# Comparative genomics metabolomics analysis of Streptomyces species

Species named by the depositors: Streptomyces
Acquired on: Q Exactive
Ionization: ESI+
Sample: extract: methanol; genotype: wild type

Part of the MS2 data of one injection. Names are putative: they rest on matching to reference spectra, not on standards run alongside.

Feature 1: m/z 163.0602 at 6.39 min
71.014[41] "C3H3O2+ loss of C3H8O3", 79.055[3], 85.029[15] "C4H5O2+ loss of C2H6O3", 89.008[6], 98.013[7], 103.039[100] "C4H7O3+ loss of C2H4O2", 107.086[3], 110.013[3], 113.024[47] "C5H5O3+ loss of CH6O2", 117.055[9] "C5H9O3+ loss of CH2O2", 119.018[15], 128.023[4]
What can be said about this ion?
Ion formula C6H11O5+; adduct and structure open. Estimated probability 1.00.

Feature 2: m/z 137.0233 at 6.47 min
79.055[5], 81.034[100] "C5H5O+ loss of C2O2", 81.070[7], 91.055[19], 93.070[3], 109.029[43] "C6H5O2+ loss of CO", 109.065[5], 119.049[6], 127.039[62], 137.023[46] "C7H5O3+ (precursor)"
Annotation?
Ion formula C7H5O3+; adduct and structure open. Estimated probability 1.00.

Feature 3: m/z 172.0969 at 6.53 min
70.066[13] "C4H8N+", 82.029[7] "C4H4NO+ loss of C4H10O2", 84.045[12] "C4H6NO+ loss of C4H8O2", 84.081[7] "C5H10N+ loss of C3H4O3", 85.029[10] "C4H5O2+ loss of C4H9NO", 86.060[12] "C4H8NO+ loss of C4H6O2", 86.097[22] "C5H12N+ loss of C3H2O3", 96.045[6] "C5H6NO+ loss of C3H8O2", 100.076[100] "C5H10NO+ loss of C3H4O2", 112.022[9], 112.076[10] "C6H10NO+ loss of C2H4O2", 114.055[22] "C5H8NO2+ loss of C3H6O", 115.076[8] "C6H11O2+ loss of C2H3NO", 116.022[14], 119.018[10], 122.020[10], 128.071[7] "C6H10NO2+ loss of C2H4O", 128.107[15] "C7H14NO+ loss of CO2", 142.050[7] "C6H8NO3+ loss of C2H6", 146.060[26], 156.011[12], 156.066[10] "C7H10NO3+ loss of CH4"
Identity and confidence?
Ion formula C8H14NO3+; adduct and structure open. Estimated probability 0.99.

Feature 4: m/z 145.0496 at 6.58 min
71.050[26] "C4H7O+ loss of C2H2O3", 81.034[10] "C5H5O+ loss of CH2O2 + H2O", 84.045[17], 85.029[15] "C4H5O2+ loss of C2H4O2", 85.048[31], 99.044[100] "C5H7O2+ loss of CH2O2", 113.024[3], 127.039[18] "C6H7O3+ loss of H2O", 145.050[16] "C6H9O4+ (precursor)"
What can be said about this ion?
Ion formula C6H9O4+; adduct and structure open. Estimated probability 1.00.

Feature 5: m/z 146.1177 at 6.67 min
72.045[16] "C3H6NO+ loss of C4H10O", 72.053[4], 84.045[12] "C4H6NO+ loss of C3H10O", 86.049[6], 86.061[12] "C4H8NO+ loss of C3H8O", 86.097[100] "C5H12N+ loss of C2H4O2", 87.081[16] "C5H11O+ loss of C2H5NO", 99.045[5], 100.022[4], 100.048[19], 104.107[32] "C5H14NO+ loss of C2H2O", 114.055[6], 118.065[11], 128.042[3], 128.050[6], 128.107[26] "C7H14NO+ loss of H2O", 146.118[9] "C7H16NO2+ (precursor)"
What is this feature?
Ion formula C7H16NO2+; adduct and structure open. Estimated probability 1.00.

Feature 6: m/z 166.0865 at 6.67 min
96.045[9] "C5H6NO+ loss of C4H6O", 103.055[8] "C8H7+ loss of CH5NO2", 106.066[3], 107.050[3], 107.061[12], 108.045[14] "C6H6NO+ loss of C3H6O", 110.061[4], 118.029[3], 120.045[4], 120.081[100] "C8H10N+ loss of CH2O2", 121.065[8] "C8H9O+ loss of CH3NO", 124.076[5] "C7H10NO+ loss of C2H2O", 138.055[8] "C7H8NO2+ loss of C2H4", 138.091[8] "C8H12NO+ loss of CO", 142.967[3], 166.086[25] "C9H12NO2+ (precursor)"
What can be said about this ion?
Ion C9H12NO2+, likely [M+H]+ of C9H11NO2; structure open. Estimated probability 0.97.
Chance of each structure for C9H11NO2 [M+H]+: Phenylalanine, NC(Cc1ccccc1)C(=O)O, p=0.33; not listed, p=0.67

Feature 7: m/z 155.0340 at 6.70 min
71.050[83] "C4H7O+ loss of C3O3", 81.034[100] "C5H5O+ loss of C2H2O3", 83.013[9] "C4H3O2+ loss of C3H4O2", 99.045[47] "C5H7O2+ loss of C2O2", 109.029[45] "C6H5O2+ loss of CH2O2", 127.039[16] "C6H7O3+ loss of CO", 137.023[9] "C7H5O3+ loss of H2O", 155.034[18] "C7H7O4+ (precursor)"
What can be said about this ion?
Neutral formula C7H6O4 ([M+H]+); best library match patulin, SMILES O=C1C=C2C(=CCOC2O)O1. Class: Pyrans.

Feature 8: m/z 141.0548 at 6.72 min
71.014[14] "C3H3O2+ loss of C4H6O", 71.050[33] "C4H7O+ loss of C3H2O2", 79.055[12] "C6H7+ loss of CH2O3", 81.034[35] "C5H5O+ loss of C2H4O2", 81.070[19], 83.013[13] "C4H3O2+ loss of C3H6O", 83.050[16] "C5H7O+ loss of C2H2O2", 85.029[59] "C4H5O2+ loss of C3H4O", 86.097[16], 95.050[89] "C6H7O+ loss of CH2O2", 95.086[17], 99.008[12] "C4H3O3+ loss of C3H6", 99.045[27] "C5H7O2+ loss of C2H2O", 109.029[25] "C6H5O2+ loss of CH4O", 111.044[8] "C6H7O2+ loss of CH2O", 113.024[15] "C5H5O3+ loss of C2H4", 113.060[70] "C6H9O2+ loss of CO", 113.108[14], 116.972[17], 123.008[11], 123.044[50] "C7H7O2+ loss of H2O", 141.055[100] "C7H9O3+ (precursor)"
Annotation?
Formula only (level 4): ion C7H9O3+; adduct uncertain.

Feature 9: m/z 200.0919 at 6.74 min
70.066[11] "C4H8N+", 82.029[11] "C4H4NO+", 84.045[39] "C4H6NO+", 84.081[11] "C5H10N+", 94.066[9] "C6H8N+", 98.061[9] "C5H8NO+", 102.055[32] "C4H8NO2+ loss of C5H6O2", 112.076[32] "C6H10NO+ loss of C3H4O3", 114.055[11] "C5H8NO2+ loss of C4H6O2", 115.039[8] "C5H7O3+ loss of C4H7NO", 122.061[8] "C7H8NO+ loss of C2H6O3", 126.092[18] "C7H12NO+ loss of C2H2O3", 128.951[9], 130.050[40] "C5H8NO3+ loss of C4H6O", 140.071[100] "C7H10NO2+ loss of C2H4O2", 142.050[12] "C6H8NO3+ loss of C3H6O", 154.086[36] "C8H12NO2+ loss of CH2O2", 158.154[20], 160.029[9], 182.082[18] "C9H12NO3+ loss of H2O", 182.118[9], 200.092[22] "C9H14NO4+ (precursor)"
Best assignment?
Ion formula C9H14NO4+; adduct and structure open. Class: Carboxylic acids and derivatives. Estimated probability 1.00.

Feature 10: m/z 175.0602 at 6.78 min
71.013[8] "C3H3O2+", 73.029[8] "C3H5O2+", 73.065[9] "C4H9O+", 83.013[46] "C4H3O2+ loss of C3H8O3", 85.029[21] "C4H5O2+ loss of C3H6O3", 87.045[100] "C4H7O2+ loss of C3H4O3", 91.055[13], 93.037[21], 97.029[15] "C5H5O2+ loss of C2H6O3", 101.024[28] "C4H5O3+ loss of C3H6O2", 101.060[27] "C5H9O2+ loss of C2H2O3", 103.039[15] "C4H7O3+ loss of C3H4O2", 115.039[58] "C5H7O3+ loss of C2H4O2", 119.049[8], 119.086[16], 121.032[13], 129.018[13] "C5H5O4+ loss of C2H6O", 129.055[19] "C6H9O3+ loss of CH2O2", 129.070[13], 147.081[10], 151.940[9], 175.060[13] "C7H11O5+ (precursor)"
What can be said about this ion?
Ion formula C7H11O5+; adduct and structure open. Estimated probability 1.00.

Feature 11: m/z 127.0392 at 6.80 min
71.050[13] "C4H7O+ loss of C2O2", 81.034[62] "C5H5O+ loss of CH2O2", 85.051[4], 99.045[9] "C5H7O2+ loss of CO", 109.029[100] "C6H5O2+ loss of H2O", 127.039[52] "C6H7O3+ (precursor)"
What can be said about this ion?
Ion formula C6H7O3+; adduct and structure open. Estimated probability 1.00.

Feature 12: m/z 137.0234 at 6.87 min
79.055[5], 81.034[100] "C5H5O+ loss of C2O2", 81.070[8], 91.055[21], 93.070[3], 95.050[4], 109.029[40] "C6H5O2+ loss of CO", 109.065[8], 119.049[7], 127.039[55], 137.023[35] "C7H5O3+ (precursor)"
Best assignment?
Ion formula C7H5O3+; adduct and structure open. Estimated probability 1.00.

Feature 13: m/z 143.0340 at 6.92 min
71.050[4] "C4H7O+ loss of C2O3", 72.081[11], 73.065[14], 79.018[3] "C5H3O+ loss of CH2O2 + H2O", 79.055[3], 83.013[10] "C4H3O2+ loss of C2H4O2", 83.050[42], 85.029[2] "C4H5O2+ loss of C2H2O2", 97.029[9] "C5H5O2+ loss of CH2O2", 97.065[8], 97.076[4], 98.060[2], 101.024[5] "C4H5O3+ loss of C2H2O", 101.060[4], 111.044[3], 115.039[3] "C5H7O3+ loss of CO", 115.076[7], 115.087[2], 119.034[8], 125.023[22] "C6H5O3+ loss of H2O", 125.060[4], 143.034[100] "C6H7O4+ (precursor)"
Identity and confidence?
Ion formula C6H7O4+; adduct and structure open. Estimated probability 0.99.

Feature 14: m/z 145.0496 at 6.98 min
71.050[26] "C4H7O+ loss of C2H2O3", 81.034[11] "C5H5O+ loss of CH2O2 + H2O", 84.045[15], 85.029[10] "C4H5O2+ loss of C2H4O2", 85.048[31], 99.044[100] "C5H7O2+ loss of CH2O2", 127.039[18] "C6H7O3+ loss of H2O", 145.050[15] "C6H9O4+ (precursor)"
Best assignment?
Ion formula C6H9O4+; adduct and structure open. Estimated probability 1.00.

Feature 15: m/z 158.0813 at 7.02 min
84.045[6] "C4H6NO+ loss of C3H6O2", 98.061[81] "C5H8NO+ loss of C2H4O2", 116.071[100] "C5H10NO2+ loss of C2H2O", 126.055[11] "C6H8NO2+ loss of CH4O", 158.081[17] "C7H12NO3+ (precursor)"
What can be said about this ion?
Ion formula C7H12NO3+; adduct and structure open. Estimated probability 1.00.
Chance of each structure for C7H11NO3 [M+H]+: N-acetylproline, CC(=O)N1CCCC1C(=O)O, p=0.08; 1-acetylpyrrolidine-3-carboxylic acid, CC(=O)N1CCC(C(=O)O)C1, p=0.05; not listed, p=0.87

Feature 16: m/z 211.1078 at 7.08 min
70.066[84] "C4H8N+", 72.045[3], 84.081[7] "C5H10N+", 85.040[41] "C3H5N2O+", 86.097[100] "C5H12N+", 98.060[37] "C5H8NO+", 113.035[31] "C4H5N2O2+ loss of C6H10O", 113.108[43] "C6H13N2+ loss of C4H2O3", 114.092[10] "C6H12NO+ loss of C4H3NO2", 127.087[4], 138.128[29], 141.102[47] "C7H13N2O+ loss of C3H2O2", 154.074[5], 155.154[11], 169.097[37] "C8H13N2O2+ loss of C2H2O", 183.149[27], 194.118[4], 211.108[13] "C10H15N2O3+ (precursor)"
What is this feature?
Ion formula C10H15N2O3+; adduct and structure open. Class: Carboxylic acids and derivatives. Estimated probability 0.99.

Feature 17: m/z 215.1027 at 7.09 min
72.081[10] "C4H10N+", 82.066[10] "C5H8N+", 85.040[13] "C3H5N2O+", 99.092[36] "C5H11N2+", 113.035[4] "C4H5N2O2+", 116.071[4] "C5H10NO2+ loss of C4H5NO2", 127.087[100] "C6H11N2O+ loss of C3H4O3", 155.081[20] "C7H11N2O2+ loss of C2H4O2", 197.092[65] "C9H13N2O3+ loss of H2O"
What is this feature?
Ion C9H15N2O4+, likely [M+H]+ of C9H14N2O4; structure open. Class: Carboxylic acids and derivatives. Estimated probability 0.99.
Chance of each structure for C9H14N2O4 [M+H]+: Cairomycin A, CC(C)C1NC(=O)C(CC(=O)O)NC1=O, p=0.10; not listed, p=0.90

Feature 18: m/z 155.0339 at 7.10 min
71.050[88] "C4H7O+ loss of C3O3", 81.034[100] "C5H5O+ loss of C2H2O3", 83.013[10] "C4H3O2+ loss of C3H4O2", 99.044[45] "C5H7O2+ loss of C2O2", 109.029[46] "C6H5O2+ loss of CH2O2", 127.039[18] "C6H7O3+ loss of CO", 137.023[9] "C7H5O3+ loss of H2O", 155.034[17] "C7H7O4+ (precursor)"
Identity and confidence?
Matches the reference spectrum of patulin. Formula C7H6O4, ion [M+H]+, structure O=C1C=C2C(=CCOC2O)O1. Compound class: Organoheterocyclic compounds / Pyrans.

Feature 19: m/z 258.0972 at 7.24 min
70.066[6] "C4H8N+", 84.045[100] "C4H6NO+", 86.097[6] "C5H12N+", 87.045[11] "C4H7O2+", 96.045[16] "C5H6NO+", 98.061[18] "C5H8NO+", 99.064[5], 101.060[20] "C5H9O2+", 105.037[5], 114.055[6] "C5H8NO2+", 123.117[6] "C9H15+", 124.076[4] "C7H10NO+", 130.050[14] "C5H8NO3+", 138.055[10] "C7H8NO2+", 142.050[5] "C6H8NO3+", 144.066[24] "C6H10NO3+", 152.071[4] "C8H10NO2+", 166.087[4] "C9H12NO2+ loss of C2H4O4", 194.080[7], 212.147[9], 234.975[5], 258.095[29] "C11H16NO6+ (precursor)"
Best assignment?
Ion C11H16NO6+, likely [M+H]+ of C11H15NO6; structure open. Class: Carboxylic acids and derivatives. Estimated probability 0.83.

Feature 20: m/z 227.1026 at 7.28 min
70.066[59] "C4H8N+ pyrrolinium (proline/pyrrolidine immonium)", 84.045[68] "C4H6NO+ from *C1CCC(=O)N1", 116.071[100] "C5H10NO2+", 181.097[15] "C9H13N2O2+ loss of CH2O2", 209.092[11] "C10H13N2O3+ loss of H2O", 227.103[19] "C10H15N2O4+ (precursor)"
What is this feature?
C10H14N2O4, seen as [M+H]+. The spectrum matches PyroGlu-Pro, C1CC(=O)NC1C(=O)N1CCCC1C(=O)O (MSI level 2). Class: Carboxylic acids and derivatives.

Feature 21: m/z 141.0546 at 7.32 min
71.050[14] "C4H7O+ loss of C3H2O2", 81.034[52] "C5H5O+ loss of C2H4O2", 85.065[16] "C5H9O+ loss of C2O2", 95.050[10] "C6H7O+ loss of CH2O2", 109.029[87] "C6H5O2+ loss of CH4O", 113.060[100] "C6H9O2+ loss of CO", 123.044[21] "C7H7O2+ loss of H2O", 141.055[45] "C7H9O3+ (precursor)"
Identity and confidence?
Ion formula C7H9O3+; adduct and structure open. Estimated probability 1.00.

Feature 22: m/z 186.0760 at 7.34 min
70.066[5] "C4H8N+", 82.029[11] "C4H4NO+", 84.045[3], 84.081[4], 85.029[6] "C4H5O2+", 86.061[4], 98.060[26] "C5H8NO+ loss of C3H4O3", 108.045[3], 114.055[18] "C5H8NO2+ loss of C3H4O2", 126.055[100] "C6H8NO2+ loss of C2H4O2", 127.039[14] "C6H7O3+ loss of C2H5NO", 140.071[6] "C7H10NO2+ loss of CH2O2", 140.143[9], 142.050[6] "C6H8NO3+ loss of C2H4O", 143.002[3], 154.050[6] "C7H8NO3+ loss of CH4O", 158.081[5] "C7H12NO3+ loss of CO", 168.065[4], 186.076[13] "C8H12NO4+ (precursor)"
What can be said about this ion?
Ion formula C8H12NO4+; adduct and structure open. Estimated probability 1.00.
Chance of each structure for C8H13NO5 [M+H-H2O]+: 2-(2-oxopropylamino)pentanedioic acid, CC(=O)CNC(CCC(=O)O)C(=O)O, p=0.43; not listed, p=0.57

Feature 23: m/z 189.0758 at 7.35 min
71.050[4] "C4H7O+", 81.034[4], 83.013[4] "C4H3O2+", 83.050[3], 85.029[4] "C4H5O2+", 87.045[6] "C4H7O2+", 97.029[73] "C5H5O2+ loss of C3H8O3", 101.060[100] "C5H9O2+ loss of C3H4O3", 111.008[11] "C5H3O3+ loss of C3H10O2", 111.044[80] "C6H7O2+ loss of C2H6O3", 115.039[11] "C5H7O3+ loss of C3H6O2", 125.024[9] "C6H5O3+ loss of C2H8O2", 129.055[95] "C6H9O3+ loss of C2H4O2", 139.003[18], 139.039[9] "C7H7O3+ loss of CH6O2", 157.013[3], 157.050[15] "C7H9O4+ loss of CH4O", 171.065[3], 189.076[9] "C8H13O5+ (precursor)"
Which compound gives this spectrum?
Ion formula C8H13O5+; adduct and structure open. Estimated probability 1.00.

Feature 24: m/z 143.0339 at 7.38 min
71.050[23] "C4H7O+ loss of C2O3", 73.029[3], 73.065[9], 81.034[10] "C5H5O+ loss of CH2O3", 83.050[3], 84.045[16], 85.029[28] "C4H5O2+ loss of C2H2O2", 85.048[30], 85.065[8], 99.044[100] "C5H7O2+ loss of CO2", 127.039[19]
What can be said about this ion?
Ion formula C6H7O4+; adduct and structure open. Estimated probability 0.99.

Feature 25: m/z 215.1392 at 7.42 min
70.066[21] "C4H8N+", 72.081[7] "C4H10N+", 74.061[17] "C3H8NO+", 84.045[8] "C4H6NO+", 85.040[41] "C3H5N2O+", 85.077[11] "C4H9N2+", 86.097[64] "C5H12N+", 96.045[9] "C5H6NO+", 101.071[29] "C4H9N2O+", 113.071[37] "C5H9N2O+", 124.112[5] "C8H14N+ loss of C2H5NO3", 126.128[6] "C8H16N+ loss of C2H3NO3", 141.066[55] "C6H9N2O2+ loss of C4H10O", 141.102[50] "C7H13N2O+ loss of C3H6O2", 141.139[17] "C8H17N2+ loss of C2H2O3", 142.123[10] "C8H16NO+ loss of C2H3NO2", 143.118[6] "C7H15N2O+ loss of C3H4O2", 153.102[7] "C8H13N2O+ loss of C2H6O2", 169.134[100] "C9H17N2O+ loss of CH2O2", 187.144[22] "C9H19N2O2+ loss of CO", 197.128[42] "C10H17N2O2+ loss of H2O", 215.139[37] "C10H19N2O3+ (precursor)"
Annotation?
Ion formula C10H19N2O3+; adduct and structure open. Estimated probability 1.00.
